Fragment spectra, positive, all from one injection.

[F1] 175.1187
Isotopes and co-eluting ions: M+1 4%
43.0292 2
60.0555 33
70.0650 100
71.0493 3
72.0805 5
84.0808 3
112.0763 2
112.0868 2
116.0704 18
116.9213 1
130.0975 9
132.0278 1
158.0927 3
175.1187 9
C6H14N4O2, seen as [M+H]+. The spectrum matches Arginine, C(CCNC(=N)N)C(N)C(=O)O (MSI level 2). Compound class: Organic acids and derivatives > Carboxylic acids and derivatives. Observed at 774 s. Collision energy 50.
Annotated peaks: 70.0650 C4H8N+ | 71.0493 C4H7O+ | 72.0805 C4H10N+ | 112.0868 C5H10N3+ (CH5NO2 lost) | 116.0704 C5H10NO2+ (CH5N3 lost) | 130.0975 C5H12N3O+ (CH3NO lost) | 158.0927 C6H12N3O2+ (NH3 lost) | 175.1187 precursor

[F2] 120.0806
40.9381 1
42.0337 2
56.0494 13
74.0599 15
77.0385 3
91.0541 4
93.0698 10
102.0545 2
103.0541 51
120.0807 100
Ion formula C8H10N+; adduct and structure open. Possibly formed in the source. Observed at 774 s. Collision energy 50.
Annotated peaks: 56.0494 C3H6N+ (C5H4 lost) | 77.0385 C6H5+ (C2H5N lost) | 91.0541 C7H7+ (CH3N lost) | 93.0698 C7H9+ (HCN lost) | 103.0541 C8H7+ (NH3 lost) | 120.0807 precursor

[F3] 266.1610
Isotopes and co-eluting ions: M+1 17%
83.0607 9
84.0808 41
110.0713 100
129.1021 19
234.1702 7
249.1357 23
Ion formula C12H20N5O2+; adduct and structure open. Likely class: Carboxylic acids and derivatives. Observed at 773 s. Collision energy 50.
Annotated peaks: 83.0607 C4H7N2+ | 84.0808 C5H10N+ | 110.0713 C5H8N3+ | 129.1021 C6H13N2O+

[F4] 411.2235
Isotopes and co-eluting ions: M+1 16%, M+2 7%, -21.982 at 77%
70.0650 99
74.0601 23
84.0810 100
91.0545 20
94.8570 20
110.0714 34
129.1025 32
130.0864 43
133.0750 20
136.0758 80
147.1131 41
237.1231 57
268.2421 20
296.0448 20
Ion C19H31N4O6+, likely [M+H]+ of C19H30N4O6; structure open. Likely class: Polypeptides. Observed at 773 s. Collision energy 50.
Annotated peaks: 70.0650 C4H8N+ | 74.0601 C3H8NO+ | 84.0810 C5H10N+ | 91.0545 C7H7+ | 110.0714 C5H8N3+ | 129.1025 C6H13N2O+ | 130.0864 C6H12NO2+ | 133.0750 C8H9N2+ | 136.0758 C8H10NO+ | 147.1131 C6H15N2O2+ | 237.1231 C12H17N2O3+
Structure candidates for C19H30N4O6 [M+H]+, most likely first: Thr-Tyr-Lys, CC(O)C(N)C(=O)NC(Cc1ccc(O)cc1)C(=O)NC(CCCCN)C(=O)O 0.52 | something else 0.48

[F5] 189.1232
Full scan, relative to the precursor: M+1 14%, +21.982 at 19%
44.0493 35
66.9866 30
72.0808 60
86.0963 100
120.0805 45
Ion formula C8H17N2O3+; adduct and structure open. Likely class: Carboxylic acids and derivatives. Possibly formed in the source. Observed at 773 s. Collision energy 50.
Annotated peaks: 44.0493 C2H6N+ | 72.0808 C4H10N+ | 86.0963 C5H12N+

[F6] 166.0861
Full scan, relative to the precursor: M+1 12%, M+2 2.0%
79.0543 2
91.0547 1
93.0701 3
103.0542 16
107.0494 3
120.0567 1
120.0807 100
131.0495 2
Putatively Phenylalanine (C9H11NO2, [M+H]+): NC(Cc1ccccc1)C(=O)O. (Carboxylic acids and derivatives). Observed at 775 s. Collision energy 50.
Annotated peaks: 79.0543 C6H7+ (C3H5NO2 lost) | 91.0547 C7H7+ (C2H5NO2 lost) | 93.0701 C7H9+ (C2H3NO2 lost) | 103.0542 C8H7+ (CH5NO2 lost) | 107.0494 C7H7O+ (C2H5NO lost) | 120.0807 C8H10N+ (CH2O2 lost) | 131.0495 C9H7O+ (H2O + NH3 lost)

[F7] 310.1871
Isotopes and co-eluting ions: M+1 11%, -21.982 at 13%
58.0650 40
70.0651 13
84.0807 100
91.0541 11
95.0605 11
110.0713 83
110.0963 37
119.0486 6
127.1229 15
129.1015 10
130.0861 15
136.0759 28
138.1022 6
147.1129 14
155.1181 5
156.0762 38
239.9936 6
Ion C14H24N5O3+; neutral C14H23N5O3, RDBE 6; structure open. Observed at 774 s. Collision energy 50.
Annotated peaks: 58.0650 C3H8N+ | 70.0651 C4H8N+ | 84.0807 C5H10N+ | 91.0541 C7H7+ | 95.0605 C5H7N2+ | 110.0713 C5H8N3+ | 110.0963 C7H12N+ | 119.0486 C8H7O+ | 127.1229 C7H15N2+ | 129.1015 C6H13N2O+ | 130.0861 C6H12NO2+ | 136.0759 C8H10NO+ | 138.1022 C7H12N3+ | 147.1129 C6H15N2O2+ | 155.1181 C8H15N2O+ | 156.0762 C6H10N3O2+

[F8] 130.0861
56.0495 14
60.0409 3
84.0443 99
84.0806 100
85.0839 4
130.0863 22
Ion formula C6H12NO2+; adduct and structure open. Likely class: Carboxylic acids and derivatives. Possibly formed in the source. Observed at 773 s. Collision energy 50.
Annotated peaks: 56.0495 C3H6N+ (C3H6O2 lost) | 84.0443 C4H6NO+ (C2H6O lost) | 84.0806 C5H10N+ (CH2O2 lost) | 130.0863 precursor

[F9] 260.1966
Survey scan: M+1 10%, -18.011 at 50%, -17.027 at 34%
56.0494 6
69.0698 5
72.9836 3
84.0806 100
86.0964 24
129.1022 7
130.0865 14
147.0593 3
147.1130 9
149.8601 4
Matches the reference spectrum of H-Lys-Leu-OH. Formula C12H25N3O3, ion [M+H]+, structure CC(C)CC(NC(=O)C(N)CCCCN)C(=O)O. Alternative with the same formula: Lysyl-Isoleucine (CCC(C)C(NC(=O)C(N)CCCCN)C(=O)O). Belongs to Organic acids and derivatives / Carboxylic acids and derivatives. Observed at 773 s. Collision energy 50.
Annotated peaks: 56.0494 C3H6N+ | 84.0806 C5H10N+ | 86.0964 C5H12N+ | 129.1022 C6H13N2O+ | 130.0865 C6H12NO2+ | 147.1130 C6H15N2O2+

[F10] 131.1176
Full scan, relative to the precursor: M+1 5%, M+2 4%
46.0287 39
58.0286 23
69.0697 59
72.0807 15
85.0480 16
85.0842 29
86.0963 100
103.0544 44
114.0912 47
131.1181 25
Ion C6H15N2O+, likely [M+H]+ of C6H14N2O; structure open. Likely class: Carboxylic acids and derivatives. Observed at 774 s. Collision energy 50.
Annotated peaks: 46.0287 CH4NO+ (C5H11N lost) | 58.0286 C2H4NO+ (C4H11N lost) | 69.0697 C5H9+ (CH6N2O lost) | 72.0807 C4H10N+ (C2H5NO lost) | 86.0963 C5H12N+ (CH3NO lost) | 114.0912 C6H12NO+ (NH3 lost) | 131.1181 precursor
Structure candidates for C6H14N2O [M+H]+, most likely first: N-(5-aminopentyl)formamide, NCCCCCNC=O 0.45 | something else 0.55

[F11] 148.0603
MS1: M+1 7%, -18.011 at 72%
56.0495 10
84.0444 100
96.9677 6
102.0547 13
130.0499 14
Ion formula C5H10NO4+; adduct and structure open. Likely class: Carboxylic acids and derivatives. Observed at 774 s. Collision energy 50.
Annotated peaks: 56.0495 C3H6N+ (C2H4O4 lost) | 84.0444 C4H6NO+ (CH2O2 + H2O lost) | 102.0547 C4H8NO2+ (CH2O2 lost) | 130.0499 C5H8NO3+ (H2O lost)

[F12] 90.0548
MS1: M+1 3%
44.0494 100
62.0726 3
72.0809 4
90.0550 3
Ion C3H8NO2+, likely [M+H]+ of C3H7NO2; structure open. Likely class: Carboxylic acids and derivatives. Observed at 774 s. Collision energy 50.
Annotated peaks: 44.0494 C2H6N+ (CH2O2 lost) | 90.0550 precursor
Structure candidates for C3H7NO2 [M+H]+, most likely first: Alanine, CC(N)C(=O)O 0.22 | Sarcosine, CNCC(=O)O 0.06 | something else 0.72

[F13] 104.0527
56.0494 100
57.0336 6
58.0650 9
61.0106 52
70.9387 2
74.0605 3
Ion formula C4H10NS+; adduct and structure open. Possibly formed in the source. Observed at 773 s. Collision energy 50.
Annotated peaks: 56.0494 C3H6N+ (CH4S lost) | 58.0650 C3H8N+ (CH2S lost) | 61.0106 C2H5S+ (C2H5N lost)

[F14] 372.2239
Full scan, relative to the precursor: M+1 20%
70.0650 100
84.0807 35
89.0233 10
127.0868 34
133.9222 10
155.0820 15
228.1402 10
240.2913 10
Ion C16H30N5O5+, likely [M+H]+ of C16H29N5O5; structure open. Likely class: Polypeptides. Observed at 775 s. Collision energy 50.
Annotated peaks: 70.0650 C4H8N+ | 84.0807 C5H10N+ | 89.0233 C3H5O3+ | 127.0868 C6H11N2O+ | 155.0820 C7H11N2O2+
Structure candidates for C16H29N5O5 [M+H]+, most likely first: CC(NC(=O)C1CCCN1C(=O)CNC(=O)C(N)CCCCN)C(=O)O (in silico) 0.22 | something else 0.78

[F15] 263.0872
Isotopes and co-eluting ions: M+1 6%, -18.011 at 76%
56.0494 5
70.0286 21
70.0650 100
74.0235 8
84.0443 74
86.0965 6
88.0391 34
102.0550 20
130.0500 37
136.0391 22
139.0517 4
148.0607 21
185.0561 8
Ion C9H15N2O7+, likely [M+H]+ of C9H14N2O7; structure open. Observed at 775 s. Collision energy 50.
Annotated peaks: 56.0494 C3H6N+ | 70.0286 C3H4NO+ | 70.0650 C4H8N+ | 74.0235 C2H4NO2+ | 84.0443 C4H6NO+ | 86.0965 C5H12N+ | 88.0391 C3H6NO2+ | 102.0550 C4H8NO2+ | 130.0500 C5H8NO3+ | 136.0391 C7H6NO2+ | 148.0607 C5H10NO4+ | 185.0561 C7H9N2O4+ (C2H6O3 lost)
Structure candidates for C9H14N2O7 [M+H]+, most likely first: beta-Asp-Glu, NC(CC(=O)NC(CCC(=O)O)C(=O)O)C(=O)O 0.25 | Glutamylaspartate, NC(CCC(=O)NC(CC(=O)O)C(=O)O)C(=O)O 0.07 | Asp-Glu, NC(CC(=O)O)C(=O)NC(CCC(=O)O)C(=O)O 0.05 | NC(CCC(=O)O)C(=O)NC(CC(=O)O)C(=O)O 0.03 | something else 0.60

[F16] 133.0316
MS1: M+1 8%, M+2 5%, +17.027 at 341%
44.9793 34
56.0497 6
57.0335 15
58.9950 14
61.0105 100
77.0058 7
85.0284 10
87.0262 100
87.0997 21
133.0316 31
Ion formula C5H9O2S+; adduct and structure open. Observed at 773 s. Collision energy 50.
Annotated peaks: 44.9793 CHS+ (C4H8O2 lost) | 57.0335 C3H5O+ (C2H4OS lost) | 58.9950 C2H3S+ (C3H6O2 lost) | 61.0105 C2H5S+ (C3H4O2 lost) | 77.0058 C2H5OS+ (C3H4O lost) | 85.0284 C4H5O2+ (CH4S lost) | 87.0262 C4H7S+ (CH2O2 lost) | 133.0316 precursor

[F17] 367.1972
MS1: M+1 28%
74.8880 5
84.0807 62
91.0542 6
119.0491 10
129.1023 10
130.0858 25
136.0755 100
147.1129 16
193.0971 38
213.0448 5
Ion C17H27N4O5+, likely [M+H]+ of C17H26N4O5; structure open. Likely class: Polypeptides. Observed at 773 s. Collision energy 50.
Annotated peaks: 84.0807 C5H10N+ | 91.0542 C7H7+ | 119.0491 C8H7O+ | 129.1023 C6H13N2O+ | 130.0858 C6H12NO2+ | 136.0755 C8H10NO+ | 147.1129 C6H15N2O2+ | 193.0971 C10H13N2O2+
Structure candidates for C17H26N4O5 [M+H]+, most likely first: Gly-Tyr-Lys, NCCCCC(NC(=O)C(Cc1ccc(O)cc1)NC(=O)CN)C(=O)O 0.48 | tyrosylglycyllysine, NCCCCC(NC(=O)CNC(=O)C(N)Cc1ccc(O)cc1)C(=O)O 0.05 | something else 0.47

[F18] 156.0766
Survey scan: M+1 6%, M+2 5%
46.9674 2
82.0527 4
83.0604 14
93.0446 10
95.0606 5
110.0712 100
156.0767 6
Putatively histidine (C6H9N3O2, [M+H]+): NC(Cc1cnc[nH]1)C(=O)O. (Organic acids and derivatives > Carboxylic acids and derivatives). Observed at 775 s. Collision energy 50.
Annotated peaks: 83.0604 C4H7N2+ (C2H3NO2 lost) | 93.0446 C5H5N2+ (CH5NO2 lost) | 95.0606 C5H7N2+ (CH3NO2 lost) | 110.0712 C5H8N3+ histidine immonium | 156.0767 precursor

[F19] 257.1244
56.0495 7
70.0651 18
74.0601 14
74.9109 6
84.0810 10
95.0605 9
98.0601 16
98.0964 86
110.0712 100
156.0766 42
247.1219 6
Ion C10H17N4O4+, likely [M+H]+ of C10H16N4O4; structure open. Likely class: Carboxylic acids and derivatives. Observed at 775 s. Collision energy 50.
Annotated peaks: 56.0495 C3H6N+ | 70.0651 C4H8N+ | 74.0601 C3H8NO+ | 84.0810 C5H10N+ | 95.0605 C5H7N2+ | 98.0601 C5H8NO+ | 98.0964 C6H12N+ | 110.0712 C5H8N3+ | 156.0766 C6H10N3O2+
Structure candidates for C10H16N4O4 [M+H]+, most likely first: Thr-His, CC(O)C(N)C(=O)NC(Cc1cnc[nH]1)C(=O)O 0.23 | something else 0.77

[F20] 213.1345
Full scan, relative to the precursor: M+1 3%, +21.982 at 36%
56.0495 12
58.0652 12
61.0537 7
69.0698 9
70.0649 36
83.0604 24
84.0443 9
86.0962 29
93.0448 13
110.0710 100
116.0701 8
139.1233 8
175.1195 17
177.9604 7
Ion C9H17N4O2+, likely [M+H]+ of C9H16N4O2; structure open. Likely class: Carboxylic acids and derivatives. Observed at 774 s. Collision energy 50.
Annotated peaks: 56.0495 C3H6N+ | 58.0652 C3H8N+ | 69.0698 C5H9+ | 70.0649 C4H8N+ | 83.0604 C4H7N2+ | 84.0443 C4H6NO+ | 86.0962 C5H12N+ | 93.0448 C5H5N2+ | 110.0710 C5H8N3+ | 116.0701 C5H10NO2+ (C4H7N3 lost) | 139.1233 C8H15N2+ (CH2N2O2 lost) | 175.1195 C6H15N4O2+ (C3H2 lost)
Structure candidates for C9H16N4O2 [M+H]+, most likely first: 3-aminopropyl (2S)-2-amino-3-(1H-imidazol-5-yl)propanoate, NCCCOC(=O)C(N)Cc1cnc[nH]1 0.13 | NC(Cc1cnc[nH]1)C(=O)NCCCO (in silico) 0.06 | something else 0.81

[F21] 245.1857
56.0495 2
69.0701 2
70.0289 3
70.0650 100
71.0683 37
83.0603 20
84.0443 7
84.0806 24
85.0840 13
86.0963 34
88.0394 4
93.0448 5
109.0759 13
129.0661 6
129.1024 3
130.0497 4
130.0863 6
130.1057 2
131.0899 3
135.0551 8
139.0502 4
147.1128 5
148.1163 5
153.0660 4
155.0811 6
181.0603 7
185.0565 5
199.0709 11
Ion C12H25N2O3+, likely [M+H]+ of C12H24N2O3; structure open. Likely class: Carboxylic acids and derivatives. Observed at 773 s. Collision energy 50.
Annotated peaks: 70.0650 C4H8N+ | 83.0603 C4H7N2+ | 84.0443 C4H6NO+ | 84.0806 C5H10N+ | 86.0963 C5H12N+ | 88.0394 C3H6NO2+ | 93.0448 C5H5N2+ | 109.0759 C6H9N2+ | 129.0661 C5H9N2O2+ | 130.0863 C6H12NO2+ | 147.1128 C6H15N2O2+ (C6H10O lost)

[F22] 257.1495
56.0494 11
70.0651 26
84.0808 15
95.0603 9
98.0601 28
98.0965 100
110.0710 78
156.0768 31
Ion formula C12H21N2O4+; adduct and structure open. Likely class: Carboxylic acids and derivatives. Observed at 772 s. Collision energy 50.
Annotated peaks: 56.0494 C3H6N+ | 70.0651 C4H8N+ | 84.0808 C5H10N+ | 95.0603 C5H7N2+ | 98.0601 C5H8NO+ | 98.0965 C6H12N+
Structure candidates for C12H20N2O4 [M+H]+, most likely first: CCC(C)C(NC(=O)CN1CCCC1=O)C(=O)O 0.10 | CC(C)CC(NC(=O)C1CCCN1C=O)C(=O)O (in silico) 0.06 | CCC(C)C(NC(=O)C1CCCN1C=O)C(=O)O (in silico) 0.05 | CC(C)CC(NC(=O)CN1CCCC1=O)C(=O)O 0.03 | something else 0.76

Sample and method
Source: Escherichia coli
Acquired on: Thermo Orbitrap Exploris 240
Sample: strain: clinical isolate; material: culture supernatant; time: 4 h; dose: 4x MIC
Study: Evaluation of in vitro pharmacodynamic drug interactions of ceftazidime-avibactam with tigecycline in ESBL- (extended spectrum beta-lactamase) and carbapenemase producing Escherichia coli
